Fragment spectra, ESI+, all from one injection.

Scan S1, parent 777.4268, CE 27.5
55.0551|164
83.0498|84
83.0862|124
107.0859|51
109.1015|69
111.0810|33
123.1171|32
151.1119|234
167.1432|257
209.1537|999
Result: Composition C38H65O16+; not identified further.
Peak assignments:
209.1537 C13H21O2+
167.1432 C11H19O+
151.1119 C10H15O+
109.1015 C8H13+
107.0859 C8H11+
83.0862 C6H11+
83.0498 C5H7O+
55.0551 C4H7+

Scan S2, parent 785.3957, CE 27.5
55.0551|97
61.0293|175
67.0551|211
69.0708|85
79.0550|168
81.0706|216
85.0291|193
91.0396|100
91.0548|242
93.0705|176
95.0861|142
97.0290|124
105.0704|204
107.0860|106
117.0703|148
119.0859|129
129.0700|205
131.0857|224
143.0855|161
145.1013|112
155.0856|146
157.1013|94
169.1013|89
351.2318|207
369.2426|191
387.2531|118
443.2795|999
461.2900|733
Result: Composition C39H61O16+; not identified further.
Peak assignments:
461.2900 C27H41O6+
443.2795 C27H39O5+
387.2531 C24H35O4+
369.2426 C24H33O3+
351.2318 C24H31O2+
169.1013 C13H13+
157.1013 C12H13+
155.0856 C12H11+
145.1013 C11H13+
143.0855 C11H11+
131.0857 C10H11+
129.0700 C10H9+
119.0859 C9H11+
117.0703 C9H9+
107.0860 C8H11+
105.0704 C8H9+
97.0290 C5H5O2+
95.0861 C7H11+
93.0705 C7H9+
91.0548 C7H7+
91.0396 C3H7O3+
85.0291 C4H5O2+
81.0706 C6H9+
79.0550 C6H7+
69.0708 C5H9+
67.0551 C5H7+
61.0293 C2H5O2+
55.0551 C4H7+

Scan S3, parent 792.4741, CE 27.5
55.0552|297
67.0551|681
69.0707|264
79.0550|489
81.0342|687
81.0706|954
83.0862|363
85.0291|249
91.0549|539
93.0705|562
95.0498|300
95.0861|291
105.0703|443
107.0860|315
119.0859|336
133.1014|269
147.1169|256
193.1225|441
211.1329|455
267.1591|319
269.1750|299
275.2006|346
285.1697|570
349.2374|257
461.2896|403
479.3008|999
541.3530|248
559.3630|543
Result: C39H70NO15+; most likely C39H66O15 as [M+NH4]+. No structure assigned.
Peak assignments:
479.3008 C27H43O7+
349.2374 C21H33O4+
285.1697 C15H25O5+
275.2006 C18H27O2+
269.1750 C15H25O4+
267.1591 C15H23O4+
211.1329 C12H19O3+
193.1225 C12H17O2+
147.1169 C11H15+
133.1014 C10H13+
119.0859 C9H11+
107.0860 C8H11+
105.0703 C8H9+
95.0861 C7H11+
95.0498 C6H7O+
93.0705 C7H9+
91.0549 C7H7+
85.0291 C4H5O2+
83.0862 C6H11+
81.0706 C6H9+
81.0342 C5H5O+
79.0550 C6H7+
69.0707 C5H9+
67.0551 C5H7+
55.0552 C4H7+

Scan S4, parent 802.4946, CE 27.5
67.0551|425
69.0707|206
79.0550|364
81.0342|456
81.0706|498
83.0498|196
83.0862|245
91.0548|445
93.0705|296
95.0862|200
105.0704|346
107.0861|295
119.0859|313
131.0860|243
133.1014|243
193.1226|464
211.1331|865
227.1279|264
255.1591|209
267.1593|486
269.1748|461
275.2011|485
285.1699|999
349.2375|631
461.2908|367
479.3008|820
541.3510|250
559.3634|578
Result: Composition C41H72NO14+; not identified further.
Peak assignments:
479.3008 C27H43O7+
461.2908 C27H41O6+
349.2375 C21H33O4+
285.1699 C15H25O5+
275.2011 C18H27O2+
269.1748 C15H25O4+
267.1593 C15H23O4+
255.1591 C14H23O4+
227.1279 C12H19O4+
211.1331 C12H19O3+
193.1226 C12H17O2+
133.1014 C10H13+
131.0860 C10H11+
119.0859 C9H11+
107.0861 C8H11+
105.0704 C8H9+
95.0862 C7H11+
93.0705 C7H9+
91.0548 C7H7+
83.0862 C6H11+
83.0498 C5H7O+
81.0706 C6H9+
81.0342 C5H5O+
79.0550 C6H7+
69.0707 C5H9+
67.0551 C5H7+

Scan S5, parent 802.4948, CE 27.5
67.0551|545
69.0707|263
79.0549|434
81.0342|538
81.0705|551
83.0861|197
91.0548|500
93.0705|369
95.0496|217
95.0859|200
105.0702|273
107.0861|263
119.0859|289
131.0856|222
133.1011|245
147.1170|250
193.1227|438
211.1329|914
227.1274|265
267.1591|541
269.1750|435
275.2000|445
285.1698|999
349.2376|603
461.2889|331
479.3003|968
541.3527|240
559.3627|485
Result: Composition C41H72NO14+; not identified further.
Peak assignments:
479.3003 C27H43O7+
349.2376 C21H33O4+
285.1698 C15H25O5+
269.1750 C15H25O4+
267.1591 C15H23O4+
227.1274 C12H19O4+
211.1329 C12H19O3+
193.1227 C12H17O2+
147.1170 C11H15+
133.1011 C10H13+
131.0856 C10H11+
119.0859 C9H11+
107.0861 C8H11+
105.0702 C8H9+
95.0859 C7H11+
95.0496 C6H7O+
93.0705 C7H9+
91.0548 C7H7+
83.0861 C6H11+
81.0705 C6H9+
81.0342 C5H5O+
79.0549 C6H7+
69.0707 C5H9+
67.0551 C5H7+

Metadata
Species named by the depositors: Biancaea decapetala
Mass spectrometer: Q Exactive
Dataset: Reference metabolome of Biancaea decapetala, several tissues, redundant spectra removed
